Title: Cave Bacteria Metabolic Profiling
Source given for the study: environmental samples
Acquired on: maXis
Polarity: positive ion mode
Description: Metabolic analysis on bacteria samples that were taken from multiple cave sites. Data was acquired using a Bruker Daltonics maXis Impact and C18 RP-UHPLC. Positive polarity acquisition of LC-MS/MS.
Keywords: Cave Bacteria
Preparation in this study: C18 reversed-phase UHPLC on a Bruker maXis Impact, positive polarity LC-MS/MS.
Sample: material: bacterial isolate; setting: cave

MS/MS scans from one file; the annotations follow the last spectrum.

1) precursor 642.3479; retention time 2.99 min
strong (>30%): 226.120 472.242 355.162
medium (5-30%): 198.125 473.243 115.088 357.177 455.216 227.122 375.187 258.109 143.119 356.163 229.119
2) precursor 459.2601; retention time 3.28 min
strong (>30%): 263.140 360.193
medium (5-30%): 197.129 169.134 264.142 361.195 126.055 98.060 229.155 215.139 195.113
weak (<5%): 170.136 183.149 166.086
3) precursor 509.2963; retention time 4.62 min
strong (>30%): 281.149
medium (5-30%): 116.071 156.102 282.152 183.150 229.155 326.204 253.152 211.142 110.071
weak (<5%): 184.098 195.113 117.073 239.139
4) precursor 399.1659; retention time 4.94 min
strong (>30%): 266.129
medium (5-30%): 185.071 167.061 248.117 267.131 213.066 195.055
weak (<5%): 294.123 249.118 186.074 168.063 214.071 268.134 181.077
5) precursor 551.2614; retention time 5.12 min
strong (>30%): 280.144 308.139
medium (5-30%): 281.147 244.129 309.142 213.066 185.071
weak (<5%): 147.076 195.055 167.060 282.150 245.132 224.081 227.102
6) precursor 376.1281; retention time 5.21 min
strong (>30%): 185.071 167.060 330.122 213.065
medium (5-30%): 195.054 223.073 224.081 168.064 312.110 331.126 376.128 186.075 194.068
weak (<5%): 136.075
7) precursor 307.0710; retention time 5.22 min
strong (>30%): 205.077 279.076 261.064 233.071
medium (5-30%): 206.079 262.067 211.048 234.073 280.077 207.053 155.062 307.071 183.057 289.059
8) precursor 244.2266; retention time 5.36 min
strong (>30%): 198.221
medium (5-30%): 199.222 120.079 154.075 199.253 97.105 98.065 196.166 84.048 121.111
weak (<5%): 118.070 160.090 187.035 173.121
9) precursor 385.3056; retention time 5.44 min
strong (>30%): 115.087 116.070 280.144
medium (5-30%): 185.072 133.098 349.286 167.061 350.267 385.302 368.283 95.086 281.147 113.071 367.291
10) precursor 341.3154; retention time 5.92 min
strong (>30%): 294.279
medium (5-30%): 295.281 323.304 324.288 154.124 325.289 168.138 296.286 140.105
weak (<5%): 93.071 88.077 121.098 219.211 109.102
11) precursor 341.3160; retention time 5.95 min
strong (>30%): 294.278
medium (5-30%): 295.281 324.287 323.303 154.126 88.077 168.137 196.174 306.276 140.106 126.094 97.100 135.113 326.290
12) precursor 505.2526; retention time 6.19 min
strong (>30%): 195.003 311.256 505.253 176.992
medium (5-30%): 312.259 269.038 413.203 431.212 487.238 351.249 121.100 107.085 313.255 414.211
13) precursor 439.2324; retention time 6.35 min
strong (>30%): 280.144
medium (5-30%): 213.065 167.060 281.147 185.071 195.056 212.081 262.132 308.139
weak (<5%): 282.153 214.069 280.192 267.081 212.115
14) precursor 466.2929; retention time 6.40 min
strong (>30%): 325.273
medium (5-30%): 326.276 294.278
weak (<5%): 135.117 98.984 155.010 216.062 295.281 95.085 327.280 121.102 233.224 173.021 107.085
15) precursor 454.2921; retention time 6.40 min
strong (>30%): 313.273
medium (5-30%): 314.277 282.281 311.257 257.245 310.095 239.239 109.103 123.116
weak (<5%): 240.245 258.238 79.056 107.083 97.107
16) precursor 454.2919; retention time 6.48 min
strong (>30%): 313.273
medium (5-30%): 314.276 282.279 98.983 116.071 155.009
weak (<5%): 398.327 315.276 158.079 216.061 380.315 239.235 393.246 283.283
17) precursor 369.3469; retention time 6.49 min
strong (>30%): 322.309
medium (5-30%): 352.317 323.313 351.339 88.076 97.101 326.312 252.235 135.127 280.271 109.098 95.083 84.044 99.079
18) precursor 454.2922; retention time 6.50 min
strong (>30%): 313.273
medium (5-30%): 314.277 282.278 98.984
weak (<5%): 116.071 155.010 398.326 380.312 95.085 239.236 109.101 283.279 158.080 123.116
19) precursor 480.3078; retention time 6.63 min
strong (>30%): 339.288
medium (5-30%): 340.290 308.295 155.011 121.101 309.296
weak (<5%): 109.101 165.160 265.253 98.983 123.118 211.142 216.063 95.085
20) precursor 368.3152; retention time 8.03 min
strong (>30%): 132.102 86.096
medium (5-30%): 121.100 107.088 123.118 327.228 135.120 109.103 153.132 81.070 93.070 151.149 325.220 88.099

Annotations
1 (642.3479): Likely formula C28H47N7O10 ([M+H]+, ion C28H48N7O10+). Likely class: Polypeptides. Confidence 0.98.
Structure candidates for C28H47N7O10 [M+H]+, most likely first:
  CCC(C)C(NC(=O)CN)C(=O)N1CCCC1C(=O)NC(CCC(N)=O)C(=O)NC(CCC(=O)O)C(=O)NC(C(=O)O)C(C)C (in silico) 0.10
  something else 0.90
Fragment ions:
  115.088: C5H11N2O+
  143.119: C7H15N2O+
  198.125: C9H16N3O2+
2 (459.2601): Likely formula C24H34N4O5 ([M+H]+, ion C24H35N4O5+). Likely class: Polypeptides. Confidence 0.99.
Structure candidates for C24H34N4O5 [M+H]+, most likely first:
  CC(C)C(N)C(=O)N1CCCC1C(=O)N1CCCC1C(=O)NC(Cc1ccccc1)C(=O)O (in silico) 0.23
  something else 0.77
Fragment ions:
  98.060: C5H8NO+
  126.055: C6H8NO2+
  169.134: C9H17N2O+
  195.113: C10H15N2O2+
  197.129: C10H17N2O2+
  215.139: C10H19N2O3+
  229.155: C11H21N2O3+
  263.140: C14H19N2O3+ loss of C10H16N2O2
  360.193: C19H26N3O4+ loss of C5H9NO
3 (509.2963): Likely formula C25H40N4O7 ([M+H]+, ion C25H41N4O7+). Likely class: Polypeptides. Confidence 0.90.
Fragment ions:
  110.071: C5H8N3+
  116.071: C5H10NO2+
  156.102: C8H14NO2+
  183.150: C10H19N2O+
  184.098: C9H14NO3+
  195.113: C10H15N2O2+
  211.142: C6H19N4O4+
  229.155: C11H21N2O3+
4 (399.1659): Likely formula C20H22N4O5 ([M+H]+, ion C20H23N4O5+). Confidence 0.99.
Structure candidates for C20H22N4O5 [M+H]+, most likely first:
  CC(C)C(NC(=O)c1cc2c(cn1)[nH]c1ccccc12)C(=O)NC(CO)C(=O)O (in silico) 0.20
  something else 0.80
Fragment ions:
  167.061: C11H7N2+
  185.071: C11H9N2O+
  195.055: C12H7N2O+
  213.066: C12H9N2O2+ loss of C8H14N2O3
  248.117: C16H14N3+ loss of C4H9NO5
  266.129: C16H16N3O+ loss of C4H7NO4
5 (551.2614): Likely formula C28H34N6O6 ([M+H]+, ion C28H35N6O6+). Confidence 0.95.
Fragment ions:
  147.076: C5H11N2O3+
  185.071: C11H9N2O+
  213.066: C12H9N2O2+
  244.129: C10H18N3O4+
  280.144: C17H18N3O+
6 (376.1281): Likely formula C21H17N3O4 ([M+H]+, ion C21H18N3O4+).
Structure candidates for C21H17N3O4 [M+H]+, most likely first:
  O=C(NC(Cc1ccc(O)cc1)C(=O)O)c1cc2c(cn1)[nH]c1ccccc12 0.17
  O=C(NC(Cc1ccc(O)cc1)C(=O)O)c1nccc2c1[nH]c1ccccc12 (in silico) 0.16
  something else 0.67
Fragment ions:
  136.075: C8H10NO+
  167.060: C11H7N2+
  185.071: C11H9N2O+ loss of C10H9NO3
  195.054: C12H7N2O+ loss of C9H11NO3
  213.065: C12H9N2O2+ loss of C9H9NO2
  224.081: C13H10N3O+ loss of C8H8O3
  330.122: C20H16N3O2+ loss of CH2O2
  376.128: C21H18N3O4+ (precursor)
7 (307.0710): Likely formula C17H10N2O4 ([M+H]+, ion C17H11N2O4+). Likely class: Harmala alkaloids.
Structure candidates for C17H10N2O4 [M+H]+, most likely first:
  O=C(O)c1cc2c([nH]c3ccccc32)c(C(=O)c2ccco2)n1 (in silico) 0.14
  O=Cc1ccc(-c2nc(C(=O)O)cc3c2[nH]c2ccccc23)o1 (in silico) 0.03
  something else 0.83
Fragment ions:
  155.062: C10H7N2+ loss of C7H4O4
  183.057: C11H7N2O+ loss of C6H4O3
  205.077: C14H9N2+ loss of C3H2O4
  211.048: C12H7N2O2+ loss of C5H4O2
  233.071: C15H9N2O+ loss of C2H2O3
  261.064: C16H9N2O2+ loss of CH2O2
  279.076: C16H11N2O3+ loss of CO
  289.059: C17H9N2O3+ loss of H2O
  307.071: C17H11N2O4+ (precursor)
8 (244.2266): Ion formula C14H30NO2+; adduct and structure open. Likely class: Carboxylic acids and derivatives. Confidence 0.94.
Fragment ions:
  198.221: C13H28N+ loss of CH2O2
9 (385.3056): Likely formula C21H40N2O4 ([M+H]+, ion C21H41N2O4+). Likely class: Carboxylic acids and derivatives.
Fragment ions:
  95.086: C7H11+
  113.071: C5H9N2O+
  115.087: C5H11N2O+
  116.070: C5H10NO2+
  133.098: C5H13N2O2+
  349.286: C21H37N2O2+ loss of 2 H2O
  350.267: C21H36NO3+ loss of H2O + NH3
  368.283: C21H38NO4+ loss of NH3
  385.302: C21H41N2O4+ (precursor)
10 (341.3154): Likely formula C20H40N2O2 ([M+H]+, ion C20H41N2O2+).
Fragment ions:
  88.077: C4H10NO+
  93.071: C7H9+
  121.098: C4H13N2O2+
  154.124: C9H16NO+ loss of C11H25NO
  168.138: C10H18NO+ loss of C10H23NO
  294.279: C19H36NO+ loss of CH5NO
  323.304: C20H39N2O+ loss of H2O
  324.288: C20H38NO2+ loss of NH3
11 (341.3160): Ion formula C20H41N2O2+; adduct and structure open. Confidence 0.94.
Fragment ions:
  88.077: C4H10NO+
  97.100: C7H13+
  135.113: C5H15N2O2+
  140.106: C8H14NO+
  168.137: C10H18NO+ loss of C10H23NO
  294.278: C19H36NO+ loss of CH5NO
  323.303: C20H39N2O+ loss of H2O
  324.287: C20H38NO2+ loss of NH3
12 (505.2526): Lipid LPG 16:1 (C22H43O9P, [M+Na]+); chains and positions are not fixed. Confidence 0.95.
Fragment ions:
  107.085: C8H11+
  176.992: C3H7NaO5P+
  195.003: C3H9NaO6P+
  413.203: C19H35NaO6P+ loss of C3H8O3
  487.238: C22H41NaO8P+ loss of H2O
  505.253: C22H43NaO9P+ (precursor)
13 (439.2324): Likely formula C24H30N4O4 ([M+H]+, ion C24H31N4O4+). Likely class: Carboxylic acids and derivatives. Confidence 0.96.
Fragment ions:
  167.060: C11H7N2+
  185.071: C11H9N2O+
  195.056: C12H7N2O+
  212.081: C12H10N3O+
  213.065: C12H9N2O2+
  262.132: C17H16N3+ loss of C7H15NO4
  280.144: C17H18N3O+ loss of C7H13NO3
  308.139: C18H18N3O2+ loss of C6H13NO2
14 (466.2929): [M+H]+ of LPE 17:1, C22H44NO7P (rule-based lipid annotation).
Fragment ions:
  135.117: C10H15+
  294.278: C19H36NO+ loss of C3H9O6P
  325.273: C20H37O3+ loss of C2H8NO4P
15 (454.2921): LPE 16:0, C21H44NO7P, [M+H]+; lysophosphatidylethanolamine by its class-specific fragments.
Fragment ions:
  109.103: C8H13+
  123.116: C9H15+
  239.239: C16H31O+
  257.245: C16H33O2+ loss of C5H12NO5P
  282.281: C18H36NO+ loss of C3H9O6P
  311.257: C19H35O3+ loss of C2H10NO4P
  313.273: C19H37O3+ loss of C2H8NO4P
16 (454.2919): LPE 16:0, C21H44NO7P, [M+H]+; lysophosphatidylethanolamine by its class-specific fragments. The spectrum gives chain length, not branching or attachment site.
Fragment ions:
  98.983: H4O4P+
  116.071: C5H10NO2+
  155.009: C3H8O5P+
  282.279: C18H36NO+ loss of C3H9O6P
  313.273: C19H37O3+ loss of C2H8NO4P
17 (369.3469): Ion formula C22H45N2O2+; adduct and structure open.
Fragment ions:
  84.044: C4H6NO+
  88.076: C4H10NO+
  97.101: C7H13+
  252.235: C16H30NO+ loss of C6H15NO
  322.309: C21H40NO+ loss of CH5NO
  351.339: C22H43N2O+ loss of H2O
18 (454.2922): Fragments are those of a lysophosphatidylethanolamine. Mass fits LPE 16:0, C21H44NO7P, as [M+H]+. Branching and the place of the chain on the backbone are not determined.
Fragment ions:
  98.984: H4O4P+
  116.071: C5H10NO2+
  155.010: C3H8O5P+
  282.278: C18H36NO+ loss of C3H9O6P
  313.273: C19H37O3+ loss of C2H8NO4P
19 (480.3078): Fragments are those of a lysophosphatidylethanolamine. Mass fits LPE 18:1, C23H46NO7P, as [M+H]+.
Fragment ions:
  98.983: H4O4P+
  109.101: C8H13+
  121.101: C9H13+
  123.118: C9H15+
  155.011: C3H8O5P+
  265.253: C18H33O+
  308.295: C20H38NO+ loss of C3H9O6P
  339.288: C21H39O3+ loss of C2H8NO4P
20 (368.3152): Likely formula C22H41NO3 ([M+H]+, ion C22H42NO3+). Likely class: Carboxylic acids and derivatives.
Fragment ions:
  81.070: C6H9+
  86.096: C5H12N+
  93.070: C7H9+
  109.103: C8H13+
  121.100: C9H13+
  123.118: C9H15+
  132.102: C6H14NO2+
  151.149: C11H19+
